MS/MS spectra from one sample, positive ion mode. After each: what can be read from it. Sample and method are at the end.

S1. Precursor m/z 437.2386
- 120.081 (1.00) [C8H10N+];
- 191.118 (0.55) [C11H15N2O+];
- 219.134 (0.46) [C9H19N2O4+];
- 173.128 (0.45) [C8H17N2O2+];
- 219.113 (0.34) [C12H15N2O2+];
- 132.102 (0.34) [C6H14NO2+];
- 201.123 (0.15) [C9H17N2O3+];
- 86.096 (0.15) [C5H12N+];
- 159.076 (0.13) [C6H11N2O3+];
- 60.045 (0.13) [C2H6NO+]
Likely formula C21H32N4O6 ([M+H]+, ion C21H33N4O6+). Likely class: Polypeptides. Estimated probability 1.00. Observed at 266 s.

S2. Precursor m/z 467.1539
- 305.101 (1.00) [C16H17O6+];
- 125.023 (0.83) [C6H5O3+];
- 207.065 (0.49) [C11H11O4+];
- 251.055 (0.14);
- 273.075 (0.13) [C15H13O5+];
- 287.092 (0.08) [C16H15O5+];
- 179.071 (0.05) [C10H11O3+];
- 69.033 (0.02) [C4H5O+]
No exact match. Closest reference: aloenin, COc1cc(-c2c(C)cc(O)cc2OC2OC(CO)C(O)C(O)C2O)oc(=O)c1 ([M+H]+ 411.1286), shifted by +56.0262 (+C3H4O). Formula C22H26O11, [M+H]+. Treat the relationship as a lead only. Observed at 361 s.

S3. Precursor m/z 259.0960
- 259.096 (1.00) [C15H15O4+ precursor];
- 231.101 (0.73) [C14H15O3+];
- 161.059 (0.62) [C10H9O2+];
- 199.075 (0.20) [C13H11O2+];
- 216.078 (0.16) [C13H12O3+•];
- 209.059 (0.14) [C14H9O2+];
- 171.080 (0.11) [C12H11O+];
- 203.106 (0.10) [C13H15O2+];
- 227.070 (0.08) [C14H11O3+];
- 213.091 (0.07) [C14H13O2+]
[M+H]+, C15H14O4, COc1cc(C=Cc2ccc(OC)cc2)oc(=O)c1, Yangonin [level 2]. (Phenylpropanoids and polyketides > Kavalactones). Observed at 563 s.

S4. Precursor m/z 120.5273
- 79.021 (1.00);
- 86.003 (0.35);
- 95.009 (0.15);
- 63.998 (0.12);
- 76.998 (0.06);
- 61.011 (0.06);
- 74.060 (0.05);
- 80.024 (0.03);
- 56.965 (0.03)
Unknown. Observed at 309 s.

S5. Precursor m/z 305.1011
- 125.023 (1.00) [C6H5O3+];
- 207.065 (0.33) [C11H11O4+];
- 287.211 (0.12);
- 179.070 (0.12) [C10H11O3+];
- 305.101 (0.08) [C16H17O6+ precursor];
- 273.075 (0.07) [C15H13O5+];
- 287.090 (0.05) [C16H15O5+];
- 251.055 (0.04) [C12H11O6+];
- 69.033 (0.04);
- 149.107 (0.03)
Ion formula probably C16H17O6+. Estimated probability 0.59. Observed at 319 s.

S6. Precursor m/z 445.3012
- 86.096 (1.00) [C5H12N+];
- 199.180 (0.55) [C11H23N2O+];
- 219.133 (0.47) [C9H19N2O4+];
- 74.060 (0.32) [C3H8NO+];
- 410.123 (0.28);
- 154.050 (0.24) [C7H8NO3+];
- 227.175 (0.22) [C12H23N2O2+];
- 173.128 (0.15) [C8H17N2O2+];
- 201.123 (0.14) [C9H17N2O3+];
- 314.207 (0.13) [C15H28N3O4+]
Likely formula C21H40N4O6 ([M+H]+, ion C21H41N4O6+). Estimated probability 0.99. Observed at 286 s.

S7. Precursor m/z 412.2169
- 85.028 (1.00) [C4H5O2+];
- 73.028 (0.82) [C3H5O2+];
- 145.049 (0.66) [C6H9O4+];
- 97.028 (0.64) [C5H5O2+];
- 127.039 (0.47) [C6H7O3+];
- 133.049 (0.46) [C5H9O4+];
- 115.039 (0.36) [C5H7O3+];
- 84.081 (0.21);
- 86.096 (0.21);
- 69.034 (0.18) [C4H5O+]
The ion is C17H34NO10+. Likely class: Fatty Acyls. Estimated probability 1.00. Observed at 271 s.

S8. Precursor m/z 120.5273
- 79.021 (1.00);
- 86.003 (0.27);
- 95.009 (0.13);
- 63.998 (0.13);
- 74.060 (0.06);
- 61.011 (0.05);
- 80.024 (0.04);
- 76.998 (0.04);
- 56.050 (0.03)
No confident match or formula. Observed at 378 s.

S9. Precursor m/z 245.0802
- 245.080 (1.00) [C14H13O4+ precursor];
- 217.086 (0.77) [C13H13O3+];
- 147.044 (0.60) [C9H7O2+];
- 185.059 (0.22) [C12H9O2+];
- 199.075 (0.15) [C13H11O2+];
- 202.062 (0.15) [C12H10O3+•];
- 157.065 (0.15) [C11H9O+];
- 195.044 (0.14) [C13H7O2+];
- 189.091 (0.08) [C12H13O2+];
- 213.054 (0.08) [C13H9O3+]
Level 2: 6-[2-(4-Hydroxyphenyl)ethenyl]-4-methoxypyran-2-one | C14H12O4 | [M+H]+ | COc1cc(C=Cc2ccc(O)cc2)oc(=O)c1. Compound class: Phenylpropanoids and polyketides > Kavalactones. Observed at 338 s.

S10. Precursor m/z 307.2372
- 149.107 (1.00) [C9H13N2+];
- 289.227 (0.92) [C18H29N2O+];
- 132.081 (0.61) [C9H10N+];
- 123.117 (0.06) [C9H15+];
- 81.070 (0.04);
- 130.065 (0.04)
Likely formula C18H30N2O2 ([M+H]+, ion C18H31N2O2+). Likely class: Pyridines and derivatives. Estimated probability 0.98. Observed at 386 s.
Ranked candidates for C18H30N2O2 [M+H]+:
CC(C)CCCCCC(=O)NCCCC(O)c1cccnc1 (in silico): 0.16
CCCCCCCCC(=O)NCCCC(O)c1cccnc1 (in silico): 0.03
none of these: 0.81

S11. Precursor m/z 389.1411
- 345.151 (1.00) [C14H26NaO8+];
- 389.141 (0.36) [C15H26NaO10+ precursor];
- 303.141 (0.27) [C12H24NaO7+];
- 188.034 (0.12);
- 139.039 (0.07) [C7H7O3+];
- 327.142 (0.05) [C14H24NaO7+];
- 120.081 (0.04);
- 227.053 (0.03);
- 185.043 (0.03);
- 72.081 (0.03)
Likely formula C15H26O10 ([M+Na]+, ion C15H26NaO10+). Likely class: Fatty Acyls. Estimated probability 0.97. Observed at 305 s.

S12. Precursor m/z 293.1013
- 157.049 (1.00) [C7H9O4+];
- 137.059 (0.53) [C8H9O2+];
- 125.023 (0.29) [C6H5O3+];
- 111.044 (0.07) [C6H7O2+];
- 109.065 (0.04) [C7H9O+];
- 139.039 (0.03);
- 121.065 (0.03);
- 275.091 (0.02)
Likely formula C15H16O6 ([M+H]+, ion C15H17O6+). Estimated probability 0.99. Observed at 323 s.
Ranked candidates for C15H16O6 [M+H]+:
COc1ccc(C(O)C(O)c2cc(OC)cc(=O)o2)cc1 (in silico): 0.18
none of these: 0.82

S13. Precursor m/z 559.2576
- 267.116 (1.00);
- 219.113 (0.90) [C12H15N2O2+];
- 72.081 (0.72) [C4H10N+];
- 136.076 (0.25) [C8H10NO+];
- 295.111 (0.22);
- 166.086 (0.17) [C9H12NO2+];
- 203.121 (0.14) [C9H19N2OS+];
- 86.096 (0.13) [C5H12N+];
- 265.154 (0.10) [C14H21N2O3+];
- 129.102 (0.06) [C6H13N2O+]
The ion is C28H39N4O6S+. Likely class: Carboxylic acids and derivatives. Estimated probability 0.98. Observed at 336 s.

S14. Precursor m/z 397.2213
- 235.169 (1.00) [C15H23O2+];
- 217.159 (0.29) [C15H21O+];
- 199.148 (0.17) [C15H19+];
- 159.117 (0.14) [C12H15+];
- 85.028 (0.13) [C4H5O2+];
- 119.085 (0.10) [C9H11+];
- 175.147 (0.09) [C13H19+];
- 107.085 (0.09) [C8H11+];
- 133.101 (0.09) [C10H13+];
- 157.101 (0.09) [C12H13+]
Likely formula C21H32O7 ([M+H]+, ion C21H33O7+). Estimated probability 0.98. Observed at 351 s.

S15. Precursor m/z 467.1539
- 125.023 (1.00) [C6H5O3+];
- 305.101 (0.65) [C16H17O6+];
- 207.065 (0.54) [C11H11O4+];
- 273.075 (0.14) [C15H13O5+];
- 251.054 (0.12) [C12H11O6+];
- 287.091 (0.08) [C16H15O5+];
- 179.070 (0.06) [C10H11O3+];
- 153.054 (0.02);
- 69.033 (0.02)
The ion is C22H27O11+. Estimated probability 1.00. Observed at 318 s.

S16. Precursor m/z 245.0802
- 245.080 (1.00) [C14H13O4+ precursor];
- 217.086 (0.58) [C13H13O3+];
- 147.044 (0.39) [C9H7O2+];
- 185.059 (0.11) [C12H9O2+];
- 195.044 (0.09) [C13H7O2+];
- 199.075 (0.09) [C13H11O2+];
- 157.065 (0.08) [C11H9O+];
- 202.062 (0.06) [C12H10O3+•];
- 113.034 (0.05);
- 180.985 (0.05)
Level 2: 6-[2-(4-Hydroxyphenyl)ethenyl]-4-methoxypyran-2-one | C14H12O4 | [M+H]+ | COc1cc(C=Cc2ccc(O)cc2)oc(=O)c1. Belongs to Phenylpropanoids and polyketides > Kavalactones. Observed at 451 s.

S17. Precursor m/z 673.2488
- 339.097 (1.00) [C18H15N2O5+];
- 367.092 (0.46) [C19H15N2O6+];
- 385.102 (0.35) [C19H17N2O7+];
- 301.118 (0.20) [C16H17N2O4+];
- 86.096 (0.15) [C5H12N+];
- 283.107 (0.11) [C16H15N2O3+];
- 72.081 (0.10) [C4H10N+];
- 70.065 (0.10) [C4H8N+];
- 120.081 (0.09) [C8H10N+];
- 349.081 (0.08) [C19H13N2O5+]
Likely formula C35H36N4O10 ([M+H]+, ion C35H37N4O10+). Likely class: Tetrapyrroles and derivatives. Estimated probability 0.91. Observed at 419 s.

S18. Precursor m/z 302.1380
- 259.096 (1.00) [C15H15O4+];
- 231.101 (0.31) [C14H15O3+];
- 161.059 (0.14) [C10H9O2+];
- 199.075 (0.05) [C13H11O2+];
- 216.078 (0.03);
- 209.059 (0.03);
- 203.106 (0.03);
- 227.070 (0.02)
The ion is C17H20NO4+. Estimated probability 1.00. Observed at 548 s.

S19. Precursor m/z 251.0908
- 177.054 (1.00) [C10H9O3+];
- 191.070 (0.15) [C11H11O3+];
- 145.028 (0.11) [C9H5O2+];
- 101.023 (0.03);
- 119.034 (0.02)
Likely formula C13H14O5 ([M+H]+, ion C13H15O5+). Likely class: Cinnamic acids and derivatives. Estimated probability 0.97. Observed at 401 s.
Ranked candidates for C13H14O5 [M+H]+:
COC(=O)CC(=O)C=Cc1ccc(O)c(OC)c1 (in silico): 0.14
COc1cc(C=CC(=O)C(C)C(=O)O)ccc1O (in silico): 0.07
none of these: 0.79

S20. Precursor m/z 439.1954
- 133.101 (1.00) [C10H13+];
- 137.096 (0.53) [C9H13O+];
- 191.143 (0.45) [C13H19O+];
- 107.085 (0.19) [C8H11+];
- 173.133 (0.11) [C13H17+];
- 149.132 (0.11) [C11H17+];
- 135.080 (0.07) [C9H11O+];
- 121.101 (0.04);
- 127.039 (0.03);
- 109.102 (0.03)
The ion is C22H31O9+. Estimated probability 0.94. Observed at 348 s.

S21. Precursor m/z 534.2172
- 173.096 (1.00) [C12H13O+];
- 215.106 (0.99) [C14H15O2+];
- 187.111 (0.59) [C13H15O+];
- 233.117 (0.41) [C14H17O3+];
- 121.065 (0.27) [C8H9O+];
- 205.122 (0.26) [C13H17O2+];
- 145.101 (0.22) [C11H13+];
- 163.039 (0.19) [C9H7O3+];
- 133.065 (0.19) [C9H9O+];
- 197.096 (0.18) [C14H13O+]
Likely formula C23H32O13 ([M+NH4]+, ion C23H36NO13+). Estimated probability 0.99. Observed at 342 s.

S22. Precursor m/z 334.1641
- 289.106 (1.00) [C16H17O5+];
- 191.070 (0.25) [C11H11O3+];
- 261.112 (0.23) [C15H17O4+];
- 229.085 (0.11) [C14H13O3+];
- 246.088 (0.05);
- 257.080 (0.05) [C15H13O4+];
- 243.101 (0.05) [C15H15O3+];
- 239.070 (0.04);
- 230.093 (0.03)
The ion is C18H24NO5+. Estimated probability 0.99. Observed at 507 s.

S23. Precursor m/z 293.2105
- 149.096 (1.00) [C10H13O+];
- 107.085 (0.64) [C8H11+];
- 79.054 (0.56) [C6H7+];
- 93.070 (0.39) [C7H9+];
- 121.101 (0.33) [C9H13+];
- 109.101 (0.33) [C8H13+];
- 67.054 (0.32) [C5H7+];
- 133.101 (0.31) [C10H13+];
- 119.085 (0.31) [C9H11+];
- 275.200 (0.28) [C18H27O2+]
The ion is C18H29O3+. Possibly formed in the source. Estimated probability 1.00. Observed at 640 s.

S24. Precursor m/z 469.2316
- 134.982 (1.00) [CH5NaO4P+];
- 469.232 (0.55) [C22H39NaO7P+ precursor];
- 335.257 (0.28) [C21H35O3+];
- 375.250 (0.23) [C21H36NaO4+];
- 209.018 (0.21) [C4H11NaO6P+];
- 89.060 (0.20) [C4H9O2+];
- 133.086 (0.12) [C6H13O3+];
- 81.070 (0.11) [C6H9+];
- 95.085 (0.11) [C7H11+];
- 176.992 (0.08) [C3H7NaO5P+]
Likely formula C22H39O7P ([M+Na]+, ion C22H39NaO7P+). Likely class: Glycerophospholipids. Estimated probability 0.99. Observed at 632 s.
Ranked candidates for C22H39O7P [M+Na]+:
CCC=CCC=CCC=CCCCCCCCC(=O)OCC(O)COP(=O)(O)OC (in silico): 0.14
CCC=CCC=CCC=CCCCCCCCC(=O)OC(CO)COP(=O)(O)OC (in silico): 0.03
none of these: 0.83

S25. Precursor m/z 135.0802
- 135.080 (1.00) [C9H11O+ precursor];
- 105.070 (0.55) [C8H9+];
- 79.054 (0.11) [C6H7+];
- 103.054 (0.08) [C8H7+];
- 120.057 (0.08) [C8H8O+•];
- 95.049 (0.02);
- 91.054 (0.01);
- 107.085 (0.01)
The ion is C9H11O+. Estimated probability 1.00. Observed at 273 s.

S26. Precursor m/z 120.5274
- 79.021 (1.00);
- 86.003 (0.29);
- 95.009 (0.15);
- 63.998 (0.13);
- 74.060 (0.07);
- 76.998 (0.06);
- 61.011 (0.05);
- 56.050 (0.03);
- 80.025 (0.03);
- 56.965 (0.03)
No annotation. Observed at 326 s.

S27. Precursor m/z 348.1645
- 163.111 (1.00) [C11H15O+];
- 191.106 (0.46) [C12H15O2+];
- 209.117 (0.45) [C12H17O3+];
- 145.101 (0.13) [C11H13+];
- 181.122 (0.12) [C11H17O2+];
- 121.101 (0.11) [C9H13+];
- 105.070 (0.08) [C8H9+];
- 81.070 (0.07) [C6H9+];
- 227.127 (0.07) [C12H19O4+];
- 107.086 (0.06) [C8H11+]
Likely formula C15H22O8 ([M+NH4]+, ion C15H26NO8+). Estimated probability 0.95. Observed at 382 s.

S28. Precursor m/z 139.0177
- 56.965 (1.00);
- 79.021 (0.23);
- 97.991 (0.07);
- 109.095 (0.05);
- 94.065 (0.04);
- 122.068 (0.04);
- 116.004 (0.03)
No annotation. Observed at 283 s.

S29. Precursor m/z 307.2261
- 81.070 (1.00) [C6H9+];
- 67.054 (0.75) [C5H7+];
- 95.086 (0.74) [C7H11+];
- 121.101 (0.71) [C9H13+];
- 93.070 (0.64) [C7H9+];
- 215.180 (0.56) [C16H23+];
- 109.101 (0.51) [C8H13+];
- 307.227 (0.46) [C19H31O3+ precursor];
- 135.117 (0.44) [C10H15+];
- 79.054 (0.37) [C6H7+]
The ion is C19H31O3+. Estimated probability 1.00. Observed at 581 s.

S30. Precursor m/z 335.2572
- 95.085 (1.00) [C7H11+];
- 81.070 (0.96) [C6H9+];
- 67.054 (0.68) [C5H7+];
- 93.070 (0.57) [C7H9+];
- 335.258 (0.49) [C21H35O3+ precursor];
- 121.101 (0.48) [C9H13+];
- 109.101 (0.47) [C8H13+];
- 107.085 (0.42) [C8H11+];
- 135.117 (0.33) [C10H15+];
- 79.054 (0.30) [C6H7+]
The ion is C21H35O3+. Estimated probability 1.00. Observed at 631 s.

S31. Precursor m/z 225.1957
- 225.196 (1.00) [C13H25N2O+ precursor];
- 100.112 (0.50) [C6H14N+];
- 101.950 (0.11);
- 143.118 (0.08) [C7H15N2O+];
- 83.085 (0.05) [C6H11+];
- 119.960 (0.03);
- 61.040 (0.03);
- 160.987 (0.02);
- 142.976 (0.02);
- 156.975 (0.01)
Dicyclohexylurea, O=C(NC1CCCCC1)NC1CCCCC1; C13H24N2O, [M+H]+. No standard was run. Likely class: Organic carbonic acids and derivatives. Estimated probability 0.95. Observed at 537 s.
Ranked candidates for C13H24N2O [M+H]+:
Dicyclohexylurea, O=C(NC1CCCCC1)NC1CCCCC1: 0.95
none of these: 0.05

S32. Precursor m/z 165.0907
- 165.091 (1.00) [C10H13O2+ precursor];
- 150.067 (0.24) [C9H10O2+•];
- 147.044 (0.14);
- 105.070 (0.08) [C8H9+];
- 133.065 (0.07) [C9H9O+];
- 135.080 (0.04) [C9H11O+];
- 134.072 (0.04) [C9H10O+•];
- 154.075 (0.03);
- 119.049 (0.03) [C8H7O+];
- 103.054 (0.02) [C8H7+]
The ion is C10H13O2+. Possibly formed in the source. Estimated probability 1.00. Observed at 308 s.

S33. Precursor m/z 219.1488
- 131.049 (1.00) [C9H7O+];
- 202.122 (0.72) [C13H16NO+];
- 72.081 (0.18) [C4H10N+];
- 219.149 (0.13) [C13H19N2O+ precursor];
- 103.054 (0.03);
- 89.107 (0.03)
The ion is C13H19N2O+. Likely class: Cinnamic acids and derivatives. Possibly formed in the source. Estimated probability 1.00. Observed at 266 s.

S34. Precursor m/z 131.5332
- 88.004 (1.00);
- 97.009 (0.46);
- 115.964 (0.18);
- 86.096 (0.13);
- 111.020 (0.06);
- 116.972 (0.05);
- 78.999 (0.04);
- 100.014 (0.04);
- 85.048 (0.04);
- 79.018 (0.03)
No annotation. Observed at 530 s.

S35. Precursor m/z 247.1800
- 247.180 (1.00) [C15H23N2O+ precursor];
- 149.107 (0.34) [C9H13N2+];
- 107.049 (0.16) [C7H7O+];
- 229.169 (0.04) [C15H21N2+];
- 147.091 (0.03) [C9H11N2+];
- 141.054 (0.02);
- 132.081 (0.02) [C9H10N+]
Likely formula C15H22N2O ([M+H]+, ion C15H23N2O+). Likely class: Pyridines and derivatives. Estimated probability 1.00. Observed at 311 s.
Ranked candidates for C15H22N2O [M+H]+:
CCCCCC(=O)N1CCCC1c1cccnc1: 0.26
CC(C)CCC(=O)N1CCCC1c1cccnc1 (in silico): 0.07
none of these: 0.67

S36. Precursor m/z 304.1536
- 259.096 (1.00) [C15H15O4+];
- 231.101 (0.25) [C14H15O3+];
- 161.060 (0.11) [C10H9O2+];
- 199.075 (0.04);
- 209.059 (0.03);
- 216.078 (0.02);
- 227.069 (0.02)
The ion is C17H22NO4+. Estimated probability 0.99. Observed at 547 s.

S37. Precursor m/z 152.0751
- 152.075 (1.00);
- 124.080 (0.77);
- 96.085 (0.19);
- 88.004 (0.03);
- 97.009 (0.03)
No confident match or formula. Observed at 278 s.

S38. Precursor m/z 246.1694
- 127.112 (1.00) [C8H15O+];
- 109.101 (0.77) [C8H13+];
- 197.117 (0.48) [C11H17O3+];
- 179.106 (0.41) [C11H15O2+];
- 123.117 (0.25) [C9H15+];
- 173.117 (0.23) [C9H17O3+];
- 155.106 (0.17) [C9H15O2+];
- 137.096 (0.13) [C9H13O+];
- 161.096 (0.10) [C11H13O+];
- 184.093 (0.09)
Likely formula C12H20O4 ([M+NH4]+, ion C12H24NO4+). Likely class: Keto acids and derivatives. Estimated probability 0.99. Observed at 435 s.

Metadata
Species: Nicotiana benthamiana
MS platform: Q Exactive
Preparation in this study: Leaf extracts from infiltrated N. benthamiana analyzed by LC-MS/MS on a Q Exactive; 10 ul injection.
Genotype: expressing PmSPS1, PmSPS2 and PmOMT4
Treatment: cinnamic acid-d6 injection
Material: leaf
Title: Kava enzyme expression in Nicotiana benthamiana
